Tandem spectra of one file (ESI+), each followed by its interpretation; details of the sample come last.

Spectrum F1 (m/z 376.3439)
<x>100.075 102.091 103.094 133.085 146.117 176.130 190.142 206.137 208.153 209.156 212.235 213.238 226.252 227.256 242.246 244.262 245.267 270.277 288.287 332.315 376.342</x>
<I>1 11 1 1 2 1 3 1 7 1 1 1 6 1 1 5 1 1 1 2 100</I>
Composition C21H46NO4+; not identified further. Likely class: Organonitrogen compounds. Eluted at 6.1 min.
Assigned peaks: 100.075: C5H10NO+; 102.091: C5H12NO+; 146.117: C7H16NO2+; 176.130: C8H18NO3+; 190.142: C9H20NO3+; 206.137: C9H20NO4+; 208.153: C9H22NO4+; 212.235: C14H30N+; 226.252: C15H32N+; 242.246: C15H32NO+; 244.262: C15H34NO+; 270.277: C17H36NO+; 288.287: C17H38NO2+; 332.315: C19H42NO3+; 376.342: C21H46NO4+ precursor

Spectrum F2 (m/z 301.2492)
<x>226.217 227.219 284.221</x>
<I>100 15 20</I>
Likely formula C16H32N2O3 ([M+H]+, ion C16H33N2O3+). Likely class: Carboxylic acids and derivatives. Eluted at 5.8 min.
Assigned peaks: 226.217: C14H28NO+; 284.221: C16H30NO3+
Ranked candidates for C16H32N2O3 [M+H]+: 2-[2-(dodecanoylamino)ethylamino]acetic acid, CCCCCCCCCCCC(=O)NCCNCC(=O)O 0.15; none of these 0.85

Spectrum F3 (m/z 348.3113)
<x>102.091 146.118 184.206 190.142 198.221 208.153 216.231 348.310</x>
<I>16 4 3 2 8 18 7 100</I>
Composition C19H42NO4+; not identified further. Eluted at 5.2 min.
Assigned peaks: 102.091: C5H12NO+; 146.118: C7H16NO2+; 184.206: C12H26N+; 190.142: C9H20NO3+; 198.221: C13H28N+; 208.153: C9H22NO4+; 216.231: C13H30NO+; 348.310: C19H42NO4+ precursor
Ranked candidates: CCCCCCCCCC[N+](C)(CCO)CCOCCOCCO as [M]+ (in silico) 0.11; 2-[2-[2-[2-[decyl(methyl)amino]ethoxy]ethoxy]ethoxy]ethanol, CCCCCCCCCCN(C)CCOCCOCCOCCO as [M+H]+ 0.04; none of these 0.85

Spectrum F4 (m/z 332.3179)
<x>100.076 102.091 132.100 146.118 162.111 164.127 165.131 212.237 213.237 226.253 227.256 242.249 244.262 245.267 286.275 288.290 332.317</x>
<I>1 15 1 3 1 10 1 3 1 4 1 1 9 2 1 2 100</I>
Likely formula C19H42NO3 ([M]+, ion C19H42NO3+). Likely class: Organonitrogen compounds. Eluted at 6.1 min.
Assigned peaks: 102.091: C5H12NO+; 132.100: C6H14NO2+; 146.118: C7H16NO2+; 162.111: C7H16NO3+; 164.127: C7H18NO3+; 212.237: C14H30N+; 226.253: C15H32N+; 242.249: C15H32NO+; 244.262: C15H34NO+; 286.275: C17H36NO2+; 288.290: C17H38NO2+; 332.317: C19H42NO3+ precursor
Ranked candidates for C19H42NO3 [M]+: CCCCCCCCCCCC[N+](C)(CCO)CCOCCO (in silico) 0.19; dodecyl-bis(2-hydroxyethyl)-(3-hydroxypropyl)azanium, CCCCCCCCCCCC[N+](CCO)(CCO)CCCO 0.04; none of these 0.77

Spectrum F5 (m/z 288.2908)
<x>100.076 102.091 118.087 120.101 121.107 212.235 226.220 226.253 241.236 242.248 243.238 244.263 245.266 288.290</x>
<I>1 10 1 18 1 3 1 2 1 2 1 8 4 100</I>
Composition C17H38NO2+; not identified further. Likely class: Organonitrogen compounds. Eluted at 6.1 min.
Assigned peaks: 100.076: C5H10NO+; 102.091: C5H12NO+; 118.087: C5H12NO2+; 120.101: C5H14NO2+; 226.253: C15H32N+; 242.248: C15H32NO+; 244.263: C15H34NO+; 288.290: C17H38NO2+ precursor
Ranked candidates for C17H38NO2 [M]+: dodecyl-bis(2-hydroxyethyl)-methylazanium, CCCCCCCCCCCC[N+](C)(CCO)CCO 0.30; none of these 0.70

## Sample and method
Study organism: Homo sapiens
MS platform: maXis
Health: no asthma
Material: child mattress dust
Dataset: Mattress Dust
